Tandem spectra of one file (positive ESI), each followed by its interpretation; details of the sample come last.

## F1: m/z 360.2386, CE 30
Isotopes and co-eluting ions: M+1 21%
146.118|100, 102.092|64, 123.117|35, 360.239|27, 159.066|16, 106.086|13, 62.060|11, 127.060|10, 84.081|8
The ion is C18H34NO6+. Confidence 0.99. It comes off at 3.7 min.
Peak formulas, by exact mass: 62.060 C2H8NO+ | 84.081 C5H10N+ | 102.092 C5H12NO+ | 106.086 C4H12NO2+ | 123.117 C9H15+ | 146.118 C7H16NO2+ | 159.066 C7H11O4+ | 360.239 C18H34NO6+ (precursor)

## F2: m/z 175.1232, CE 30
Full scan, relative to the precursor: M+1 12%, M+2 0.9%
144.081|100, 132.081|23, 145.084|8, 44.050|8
Likely formula C11H14N2 ([M+H]+, ion C11H15N2+). Confidence 0.75. It comes off at 3.4 min.
Peak formulas, by exact mass: 44.050 C2H6N+ | 132.081 C9H10N+ loss of C2H5N | 144.081 C10H10N+ loss of CH5N
Possible structures for C11H14N2 [M+H]+ (probability): 0.16 N-Methyltryptamine, CNCCc1c[nH]c2ccccc12 | 0.03 Cc1ncccc1C1C=CCN1C (in silico) | 0.81 not listed

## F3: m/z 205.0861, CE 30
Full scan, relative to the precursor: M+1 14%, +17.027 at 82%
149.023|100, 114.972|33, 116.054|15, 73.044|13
The ion is C12H13O3+. Confidence 0.92. It comes off at 1.3 min.
Peak formulas, by exact mass: 149.023 C8H5O3+ loss of C4H8
Possible structures for C12H14O4 [M+H-H2O]+ (probability): 0.11 Monobutyl phthalate, CCCCOC(=O)c1ccccc1C(=O)O | 0.89 not listed

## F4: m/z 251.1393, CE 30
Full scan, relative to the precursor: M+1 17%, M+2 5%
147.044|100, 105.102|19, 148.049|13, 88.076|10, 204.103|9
Likely formula C13H18N2O3 ([M+H]+, ion C13H19N2O3+). Likely class: Cinnamic acids and derivatives. Confidence 0.97. It comes off at 1.4 min.
Peak formulas, by exact mass: 88.076 C4H10NO+ | 105.102 C4H13N2O+ | 147.044 C9H7O2+ | 204.103 C12H14NO2+ loss of CH5NO
Possible structures for C13H18N2O3 [M+H]+ (probability): 0.33 1-Coumaroyl-2-hydroxyputrescine, NCCC(O)CNC(=O)C=Cc1ccc(O)cc1 | 0.67 not listed

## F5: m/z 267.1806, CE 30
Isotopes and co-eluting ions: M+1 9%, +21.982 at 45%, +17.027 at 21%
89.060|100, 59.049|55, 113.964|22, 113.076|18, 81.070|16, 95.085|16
Likely formula C12H26O6 ([M+H]+, ion C12H27O6+). Confidence 0.95. It comes off at 3.7 min.
Peak formulas, by exact mass: 59.049 C3H7O+ | 81.070 C6H9+ | 89.060 C4H9O2+ | 95.085 C7H11+

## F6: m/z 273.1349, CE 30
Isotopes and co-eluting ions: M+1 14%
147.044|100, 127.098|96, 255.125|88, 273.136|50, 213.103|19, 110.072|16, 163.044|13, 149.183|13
The ion is C14H17N4O2+. Likely class: Cinnamic acids and derivatives. Confidence 1.00. It comes off at 2.1 min.
Peak formulas, by exact mass: 110.072 C5H8N3+ | 127.098 C5H11N4+ | 147.044 C9H7O2+ | 213.103 C13H13N2O+ loss of CH4N2O | 255.125 C14H15N4O+ loss of H2O | 273.136 C14H17N4O2+ (precursor)

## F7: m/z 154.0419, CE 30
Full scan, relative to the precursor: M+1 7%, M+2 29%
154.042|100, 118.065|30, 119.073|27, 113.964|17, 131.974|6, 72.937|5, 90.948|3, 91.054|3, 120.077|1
The ion is C8H9ClN+. Possibly formed in the source. Confidence 0.98. It comes off at 2.2 min.
Peak formulas, by exact mass: 91.054 C7H7+ loss of CH2ClN | 118.065 C8H8N+ loss of HCl | 119.073 C8H9N+• | 154.042 C8H9ClN+ (precursor)

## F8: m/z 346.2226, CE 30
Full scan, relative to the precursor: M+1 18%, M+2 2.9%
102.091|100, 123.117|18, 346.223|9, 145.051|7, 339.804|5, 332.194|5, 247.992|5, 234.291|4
Likely formula C17H31NO6 ([M+H]+, ion C17H32NO6+). Confidence 0.97. It comes off at 1.6 min.
Peak formulas, by exact mass: 102.091 C5H12NO+ | 123.117 C9H15+ | 346.223 C17H32NO6+ (precursor)
Possible structures for C17H31NO6 [M+H]+ (probability): 0.16 CC1(C)CC(OC(=O)CCC(=O)OCCO)CC(C)(C)N1CCO (in silico) | 0.05 CC1(C)CC(OCCOC(=O)CCC(=O)O)CC(C)(C)N1CCO (in silico) | 0.79 not listed

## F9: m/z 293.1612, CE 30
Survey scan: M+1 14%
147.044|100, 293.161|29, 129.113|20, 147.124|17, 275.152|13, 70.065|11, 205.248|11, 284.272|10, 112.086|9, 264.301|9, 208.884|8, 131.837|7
Likely formula C14H20N4O3 ([M+H]+, ion C14H21N4O3+). Confidence 0.92. It comes off at 1.4 min.
Peak formulas, by exact mass: 70.065 C4H8N+ | 112.086 C5H10N3+ | 129.113 C5H13N4+ | 147.044 C9H7O2+ | 147.124 C5H15N4O+ | 293.161 C14H21N4O3+ (precursor)
Possible structures for C14H20N4O3 [M+H]+ (probability): 0.48 N=C(N)NCC(O)CCNC(=O)C=Cc1ccc(O)cc1 | 0.03 NC(N)=NCCC(O)CNC(=O)C=Cc1ccc(O)cc1 | 0.49 not listed

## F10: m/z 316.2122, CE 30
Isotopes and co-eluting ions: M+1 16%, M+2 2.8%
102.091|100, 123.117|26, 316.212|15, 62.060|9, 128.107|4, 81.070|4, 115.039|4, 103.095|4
Likely formula C16H29NO5 ([M+H]+, ion C16H30NO5+). Confidence 0.91. It comes off at 3.4 min.
Peak formulas, by exact mass: 62.060 C2H8NO+ | 81.070 C6H9+ | 102.091 C5H12NO+ | 115.039 C5H7O3+ | 123.117 C9H15+ | 128.107 C7H14NO+ | 316.212 C16H30NO5+ (precursor)
Possible structures for C16H29NO5 [M+H]+ (probability): 0.11 COC(=O)CCC(=O)OCCN1C(C)(C)CC(O)CC1(C)C | 0.03 CC1(C)CC(OC(=O)CCCC(=O)O)CC(C)(C)N1CCO (in silico) | 0.03 COC(=O)CCC(=O)OC1CC(C)(C)N(CCO)C(C)(C)C1 (in silico) | 0.83 not listed

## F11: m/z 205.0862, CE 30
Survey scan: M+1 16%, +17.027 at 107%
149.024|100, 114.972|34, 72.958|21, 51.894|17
The ion is C12H13O3+. Confidence 0.92. It comes off at 3.2 min.
Peak formulas, by exact mass: 149.024 C8H5O3+ loss of C4H8
Possible structures for C12H14O4 [M+H-H2O]+ (probability): 0.11 Monobutyl phthalate, CCCCOC(=O)c1ccccc1C(=O)O | 0.89 not listed

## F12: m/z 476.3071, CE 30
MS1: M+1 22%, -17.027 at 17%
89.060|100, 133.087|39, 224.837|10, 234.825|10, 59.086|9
decaethylene glycol, OCCOCCOCCOCCOCCOCCOCCOCCOCCOCCO; C20H42O11, [M+NH4]+. No standard was run. Likely class: Organooxygen compounds. Confidence 0.90. It comes off at 3.8 min.
Peak formulas, by exact mass: 59.086 C4H11+ | 89.060 C4H9O2+ | 133.087 C6H13O3+
Possible structures for C20H42O11 [M+NH4]+ (probability): 0.90 decaethylene glycol, OCCOCCOCCOCCOCCOCCOCCOCCOCCOCCO | 0.10 not listed

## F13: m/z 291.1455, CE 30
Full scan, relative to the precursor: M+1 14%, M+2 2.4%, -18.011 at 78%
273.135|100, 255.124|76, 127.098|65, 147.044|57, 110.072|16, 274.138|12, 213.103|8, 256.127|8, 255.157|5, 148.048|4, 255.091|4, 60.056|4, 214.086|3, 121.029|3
Best ion formula, uncertain: C14H19N4O3+. Confidence 0.74. It comes off at 2.1 min.
Peak formulas, by exact mass: 110.072 C5H8N3+ | 127.098 C5H11N4+ | 147.044 C9H7O2+ | 213.103 C13H13N2O+ loss of CH6N2O2 | 255.124 C14H15N4O+ loss of 2 H2O | 273.135 C14H17N4O2+ loss of H2O

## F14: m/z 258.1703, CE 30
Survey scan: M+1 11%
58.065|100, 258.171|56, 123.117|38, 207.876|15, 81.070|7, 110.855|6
The ion is C13H24NO4+. Confidence 0.95. It comes off at 1.5 min.
Peak formulas, by exact mass: 58.065 C3H8N+ | 81.070 C6H9+ | 123.117 C9H15+ | 258.171 C13H24NO4+ (precursor)

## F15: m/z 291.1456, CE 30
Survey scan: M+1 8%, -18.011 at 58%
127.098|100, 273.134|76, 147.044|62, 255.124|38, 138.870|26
Formula only (level 4): C14H18N4O3, [M+H]+. It comes off at 1.5 min.
Peak formulas, by exact mass: 127.098 C5H11N4+ | 147.044 C9H7O2+ | 255.124 C14H15N4O+ loss of 2 H2O | 273.134 C14H17N4O2+ loss of H2O

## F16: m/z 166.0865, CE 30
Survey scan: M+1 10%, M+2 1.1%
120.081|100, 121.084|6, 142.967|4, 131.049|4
The ion is C9H12NO2+. Confidence 1.00. It comes off at 1.3 min.
Peak formulas, by exact mass: 120.081 C8H10N+ loss of CH2O2

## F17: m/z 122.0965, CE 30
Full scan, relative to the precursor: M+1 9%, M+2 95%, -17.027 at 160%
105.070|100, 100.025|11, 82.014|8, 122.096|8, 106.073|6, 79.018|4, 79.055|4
The ion is C8H12N+. Likely class: Benzene and substituted derivatives. Confidence 1.00. It comes off at 1.8 min.
Peak formulas, by exact mass: 105.070 C8H9+ loss of NH3 | 122.096 C8H12N+ (precursor)

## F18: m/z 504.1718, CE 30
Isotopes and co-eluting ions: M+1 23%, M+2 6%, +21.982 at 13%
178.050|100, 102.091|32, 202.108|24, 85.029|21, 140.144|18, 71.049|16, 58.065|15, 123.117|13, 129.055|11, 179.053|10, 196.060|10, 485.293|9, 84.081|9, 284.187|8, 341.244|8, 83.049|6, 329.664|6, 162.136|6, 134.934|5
The ion is C21H30NO13+. Confidence 0.98. It comes off at 3.6 min.
Peak formulas, by exact mass: 58.065 C3H8N+ | 71.049 C4H7O+ | 83.049 C5H7O+ | 84.081 C5H10N+ | 85.029 C4H5O2+ | 102.091 C5H12NO+ | 123.117 C9H15+ | 129.055 C6H9O3+ | 140.144 C9H18N+ | 178.050 C9H8NO3+ | 196.060 C9H10NO4+ | 202.108 C9H16NO4+ | 284.187 C15H26NO4+

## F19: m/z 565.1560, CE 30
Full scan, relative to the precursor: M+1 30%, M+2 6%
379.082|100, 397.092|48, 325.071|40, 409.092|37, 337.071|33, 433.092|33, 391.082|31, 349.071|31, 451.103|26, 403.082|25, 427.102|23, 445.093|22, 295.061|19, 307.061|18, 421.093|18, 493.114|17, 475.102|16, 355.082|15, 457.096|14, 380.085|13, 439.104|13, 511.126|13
Putatively Isoschaftoside (C26H28O14, [M+H]+): O=c1cc(-c2ccc(O)cc2)oc2c(C3OC(CO)C(O)C(O)C3O)c(O)c(C3OCC(O)C(O)C3O)c(O)c12 The spectrum does not separate it from O=c1cc(-c2ccc(O)cc2)oc2c(C3OC(CO)C(O)C(O)C3O)c(O)c(C3OC(CO)C(O)C3O)c(O)c12. It comes off at 3.7 min.
Peak formulas, by exact mass: 295.061 C17H11O5+ | 307.061 C18H11O5+ | 325.071 C18H13O6+ | 337.071 C19H13O6+ | 355.082 C19H15O7+ | 397.092 C21H17O8+ | 403.082 C23H15O7+ | 421.093 C23H17O8+ | 427.102 C22H19O9+ | 433.092 C24H17O8+ | 439.104 C23H19O9+ | 445.093 C25H17O8+ | 451.103 C24H19O9+ | 475.102 C26H19O9+ loss of H10O5 | 493.114 C26H21O10+ loss of H8O4

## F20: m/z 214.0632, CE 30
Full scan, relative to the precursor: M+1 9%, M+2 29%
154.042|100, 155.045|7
Likely formula C10H12ClNO2 ([M+H]+, ion C10H13ClNO2+). Confidence 1.00. It comes off at 3.8 min.
Peak formulas, by exact mass: 154.042 C8H9ClN+ loss of C2H4O2

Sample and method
Mass spectrometer: Thermo Orbitrap Exploris 120
Treatment: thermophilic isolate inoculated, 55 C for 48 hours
Group: thermophile
Strain: isolate CR2
Material: sterilized milk culture
Method: positive ion mode
Sample: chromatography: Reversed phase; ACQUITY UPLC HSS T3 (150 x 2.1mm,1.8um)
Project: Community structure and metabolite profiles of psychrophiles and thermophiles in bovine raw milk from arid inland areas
